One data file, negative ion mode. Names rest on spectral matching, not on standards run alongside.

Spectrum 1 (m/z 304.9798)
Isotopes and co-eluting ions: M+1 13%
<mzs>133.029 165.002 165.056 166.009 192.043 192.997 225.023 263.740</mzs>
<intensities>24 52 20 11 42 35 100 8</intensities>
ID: Likely formula C10H10O7S2 ([M-H]-, ion C10H9O7S2-). Observed at 235 s. Collision energy 30.
Peaks: 133.029 = C8H5O2- | 165.002 = C8H5O2S- | 165.056 = C9H9O3- | 166.009 = C8H6O2S-• | 192.043 = C10H8O4-• | 192.997 = C9H5O3S- | 225.023 = C10H9O4S- loss of SO3

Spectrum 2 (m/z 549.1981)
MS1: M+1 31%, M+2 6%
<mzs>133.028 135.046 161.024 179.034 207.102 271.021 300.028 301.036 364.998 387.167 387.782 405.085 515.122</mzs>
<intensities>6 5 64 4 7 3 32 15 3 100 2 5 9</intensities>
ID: The ion is C27H33O12-. Observed at 236 s. Collision energy 30.
Peaks: 133.028 = C8H5O2- | 135.046 = C8H7O2- | 161.024 = C9H5O3- | 179.034 = C9H7O4- | 207.102 = C12H15O3- | 300.028 = C15H8O7-• | 301.036 = C15H9O7- | 387.167 = C18H27O9-

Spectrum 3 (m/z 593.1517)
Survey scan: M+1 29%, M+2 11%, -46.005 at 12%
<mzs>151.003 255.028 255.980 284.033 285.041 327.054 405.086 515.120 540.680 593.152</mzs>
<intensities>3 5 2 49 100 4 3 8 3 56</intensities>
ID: The ion is C27H29O15-. Observed at 237 s. Collision energy 30.
Peaks: 284.033 = C15H8O6-• | 285.041 = C15H9O6- | 515.120 = C25H23O12- loss of C2H6O3 | 593.152 = C27H29O15- precursor

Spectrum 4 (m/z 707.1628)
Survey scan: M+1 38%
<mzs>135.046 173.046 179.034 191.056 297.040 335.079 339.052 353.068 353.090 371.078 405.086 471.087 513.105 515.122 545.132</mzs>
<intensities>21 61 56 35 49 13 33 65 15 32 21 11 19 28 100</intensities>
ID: Likely formula C35H32O16 ([M-H]-, ion C35H31O16-). Observed at 238 s. Collision energy 30.
Peaks: 173.046 = C7H9O5- | 179.034 = C9H7O4- | 191.056 = C7H11O6- | 297.040 = C16H9O6- | 339.052 = C18H11O7- | 371.078 = C19H15O8- | 513.105 = C25H21O12- | 545.132 = C26H25O13-

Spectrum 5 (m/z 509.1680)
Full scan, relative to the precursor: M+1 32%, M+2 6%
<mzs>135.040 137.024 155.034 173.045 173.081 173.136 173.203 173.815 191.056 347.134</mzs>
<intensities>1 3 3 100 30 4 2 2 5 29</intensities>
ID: Likely formula C24H30O12 ([M-H]-, ion C24H29O12-). Likely class: Organooxygen compounds. Observed at 239 s. Collision energy 30.
Peaks: 173.045 = C7H9O5- | 173.081 = C8H13O4- | 191.056 = C7H11O6- | 347.134 = C15H23O9-

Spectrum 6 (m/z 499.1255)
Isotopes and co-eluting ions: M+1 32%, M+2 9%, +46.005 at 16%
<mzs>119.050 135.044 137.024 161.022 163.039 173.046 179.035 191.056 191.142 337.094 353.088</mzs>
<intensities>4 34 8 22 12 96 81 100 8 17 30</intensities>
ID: Likely formula C25H24O11 ([M-H]-, ion C25H23O11-). Observed at 240 s. Collision energy 30.
Peaks: 119.050 = C8H7O- | 135.044 = C8H7O2- | 137.024 = C7H5O3- | 163.039 = C9H7O3- | 173.046 = C7H9O5- | 179.035 = C9H7O4- | 191.056 = C7H11O6- | 353.088 = C16H17O9-
Structure candidates for C25H24O11 [M-H]-, most likely first: O=C(C=Cc1ccc(O)c(O)c1)OC1CC(O)(C(=O)O)CC(O)C1OC(=O)C=Cc1ccc(O)cc1: 0.04 | O=C(C=Cc1cccc(O)c1)OC1CC(O)(C(=O)O)CC(O)C1OC(=O)C=Cc1ccc(O)c(O)c1: 0.04 | O=C(C=Cc1ccc(O)cc1)OC1CC(O)(C(=O)O)CC(O)C1OC(=O)C=Cc1ccc(O)c(O)c1 (in silico): 0.04 | O=C(C=Cc1ccc(O)cc1)OC1CC(O)(C(=O)O)CC(OC(=O)C=Cc2ccc(O)c(O)c2)C1O: 0.04 | not listed: 0.84

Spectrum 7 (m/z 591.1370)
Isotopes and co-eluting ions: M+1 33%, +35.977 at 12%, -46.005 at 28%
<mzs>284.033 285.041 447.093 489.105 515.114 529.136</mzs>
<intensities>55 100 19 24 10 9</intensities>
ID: C27H28O15, [M-H]-: CC(O)(CC(=O)O)CC(=O)OCC1OC(Oc2c(-c3ccc(O)cc3)oc3cc(O)cc(O)c3c2=O)C(O)C(O)C1O or an isomer (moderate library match). Class: Lipids and lipid-like molecules / Saccharolipids. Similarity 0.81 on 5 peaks. Observed at 240 s. Collision energy 30.
Peaks: 284.033 = C15H8O6-• | 285.041 = C15H9O6- | 447.093 = C21H19O11- | 489.105 = C23H21O12-

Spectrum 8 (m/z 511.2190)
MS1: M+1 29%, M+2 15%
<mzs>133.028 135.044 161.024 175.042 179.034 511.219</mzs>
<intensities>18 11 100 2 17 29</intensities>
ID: Likely formula C25H36O11 ([M-H]-, ion C25H35O11-). Observed at 241 s. Collision energy 30.
Peaks: 133.028 = C8H5O2- | 161.024 = C9H5O3- | 179.034 = C9H7O4- | 511.219 = C25H35O11- precursor

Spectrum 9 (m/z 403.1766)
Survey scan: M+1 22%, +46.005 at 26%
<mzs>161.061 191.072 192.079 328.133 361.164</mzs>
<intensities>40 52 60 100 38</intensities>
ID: Likely formula C22H28O7 ([M-H]-, ion C22H27O7-). Observed at 241 s. Collision energy 30.
Peaks: 161.061 = C10H9O2- | 191.072 = C11H11O3- | 192.079 = C11H12O3-• | 328.133 = C19H20O5-• | 361.164 = C20H25O6- loss of C2H2O
Structure candidates for C22H28O7 [M-H]-, most likely first: COc1cc(CC(CO)C(COC(C)=O)Cc2ccc(O)c(OC)c2)ccc1O (in silico): 0.15 | not listed: 0.85

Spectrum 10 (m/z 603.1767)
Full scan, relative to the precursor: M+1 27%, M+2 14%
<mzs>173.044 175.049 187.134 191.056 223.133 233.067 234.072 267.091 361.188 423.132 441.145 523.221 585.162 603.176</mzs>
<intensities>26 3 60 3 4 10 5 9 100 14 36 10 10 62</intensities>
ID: Likely formula C26H36O14S ([M-H]-, ion C26H35O14S-). Observed at 245 s. Collision energy 30.
Peaks: 173.044 = C7H9O5- | 187.134 = C10H19O3- | 233.067 = C9H13O7- | 267.091 = C10H19O6S- | 361.188 = C17H29O8- | 423.132 = C17H27O10S- | 441.145 = C17H29O11S- | 585.162 = C26H33O13S- loss of H2O | 603.176 = C26H35O14S- precursor

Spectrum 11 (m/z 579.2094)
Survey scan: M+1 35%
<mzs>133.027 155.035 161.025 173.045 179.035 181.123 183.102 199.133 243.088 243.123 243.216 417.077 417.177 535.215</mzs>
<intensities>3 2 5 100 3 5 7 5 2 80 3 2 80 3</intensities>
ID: Likely formula C28H36O13 ([M-H]-, ion C28H35O13-). Observed at 245 s. Collision energy 30.
Peaks: 161.025 = C9H5O3- | 173.045 = C7H9O5- | 181.123 = C11H17O2- | 183.102 = C10H15O3- | 199.133 = C11H19O3- | 243.123 = C12H19O5- | 417.177 = C19H29O10-

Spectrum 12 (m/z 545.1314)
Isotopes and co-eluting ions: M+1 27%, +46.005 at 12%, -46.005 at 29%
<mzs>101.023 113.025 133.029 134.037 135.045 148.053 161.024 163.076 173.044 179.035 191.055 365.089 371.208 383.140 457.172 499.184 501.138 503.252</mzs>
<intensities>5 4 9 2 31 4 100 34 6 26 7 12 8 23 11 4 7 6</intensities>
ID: The ion is C26H25O13-. Observed at 245 s. Collision energy 30.
Peaks: 133.029 = C8H5O2- | 135.045 = C8H7O2- | 161.024 = C9H5O3- | 163.076 = C10H11O2- | 179.035 = C9H7O4- | 191.055 = C7H11O6- | 365.089 = C17H17O9- | 501.138 = C25H25O11- loss of CO2

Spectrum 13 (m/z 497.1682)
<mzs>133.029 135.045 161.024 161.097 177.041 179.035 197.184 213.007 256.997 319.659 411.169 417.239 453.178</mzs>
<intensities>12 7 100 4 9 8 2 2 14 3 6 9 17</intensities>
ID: The ion is C23H29O12-. Observed at 248 s. Collision energy 30.
Peaks: 133.029 = C8H5O2- | 135.045 = C8H7O2- | 161.024 = C9H5O3- | 177.041 = C6H9O6- | 179.035 = C9H7O4- | 453.178 = C22H29O10- loss of CO2

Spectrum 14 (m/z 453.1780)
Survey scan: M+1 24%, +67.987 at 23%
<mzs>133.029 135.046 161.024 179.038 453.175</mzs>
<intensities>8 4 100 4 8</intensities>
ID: Likely formula C22H30O10 ([M-H]-, ion C22H29O10-). Observed at 249 s. Collision energy 30.
Peaks: 133.029 = C8H5O2- | 161.024 = C9H5O3- | 453.175 = C22H29O10- precursor

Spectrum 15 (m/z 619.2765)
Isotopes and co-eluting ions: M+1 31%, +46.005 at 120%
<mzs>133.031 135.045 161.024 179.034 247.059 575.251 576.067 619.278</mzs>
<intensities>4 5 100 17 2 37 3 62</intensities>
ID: Likely formula C32H44O12 ([M-H]-, ion C32H43O12-). Observed at 252 s. Collision energy 30.
Peaks: 135.045 = C8H7O2- | 161.024 = C9H5O3- | 179.034 = C9H7O4- | 575.251 = C30H39O11- loss of C2H4O | 619.278 = C32H43O12- precursor

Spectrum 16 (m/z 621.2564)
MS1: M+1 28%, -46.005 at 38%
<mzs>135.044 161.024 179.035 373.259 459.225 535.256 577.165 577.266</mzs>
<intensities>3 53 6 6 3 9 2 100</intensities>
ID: The ion is C31H41O13-. Observed at 253 s. Collision energy 30.
Peaks: 161.024 = C9H5O3- | 179.035 = C9H7O4- | 535.256 = C28H39O10- loss of C3H2O3 | 577.266 = C30H41O11- loss of CO2

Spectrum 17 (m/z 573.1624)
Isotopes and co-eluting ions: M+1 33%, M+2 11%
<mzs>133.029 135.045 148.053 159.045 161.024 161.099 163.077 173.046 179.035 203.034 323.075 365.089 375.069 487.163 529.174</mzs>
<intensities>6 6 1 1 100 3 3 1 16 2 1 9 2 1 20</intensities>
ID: Likely formula C28H30O13 ([M-H]-, ion C28H29O13-). Likely class: Organooxygen compounds. Observed at 254 s. Collision energy 30.
Peaks: 133.029 = C8H5O2- | 135.045 = C8H7O2- | 161.024 = C9H5O3- | 179.035 = C9H7O4-

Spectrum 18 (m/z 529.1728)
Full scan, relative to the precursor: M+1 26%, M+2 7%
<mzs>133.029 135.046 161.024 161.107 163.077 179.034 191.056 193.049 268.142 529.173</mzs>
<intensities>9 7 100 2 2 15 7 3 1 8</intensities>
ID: Likely formula C27H30O11 ([M-H]-, ion C27H29O11-). Observed at 254 s. Collision energy 30.
Peaks: 133.029 = C8H5O2- | 161.024 = C9H5O3- | 179.034 = C9H7O4- | 191.056 = C7H11O6- | 529.173 = C27H29O11- precursor

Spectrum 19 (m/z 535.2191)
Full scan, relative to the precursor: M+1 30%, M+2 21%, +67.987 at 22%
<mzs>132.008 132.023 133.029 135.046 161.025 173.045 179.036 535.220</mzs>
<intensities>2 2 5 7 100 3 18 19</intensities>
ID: Likely formula C27H36O11 ([M-H]-, ion C27H35O11-). Observed at 257 s. Collision energy 30.
Peaks: 133.029 = C8H5O2- | 161.025 = C9H5O3- | 535.220 = C27H35O11- precursor

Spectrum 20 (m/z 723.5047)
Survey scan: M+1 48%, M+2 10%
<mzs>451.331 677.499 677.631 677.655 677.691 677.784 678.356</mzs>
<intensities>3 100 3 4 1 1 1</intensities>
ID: Unknown. Observed at 259 s. Collision energy 30.

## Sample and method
Organism: Ipomoea batatas
Instrument: Shimadzu LCMS-9030
Sample: material: leaves; strain: Jane; method: reversed-phase C18, negative mode, Shimadzu LCMS-9030 qTOF; extract: 80% methanol; number: 2
Data set: Metabolomic profiles of sweet potato (Ipomoea batatas) cultivars: Insights into biochemical differences
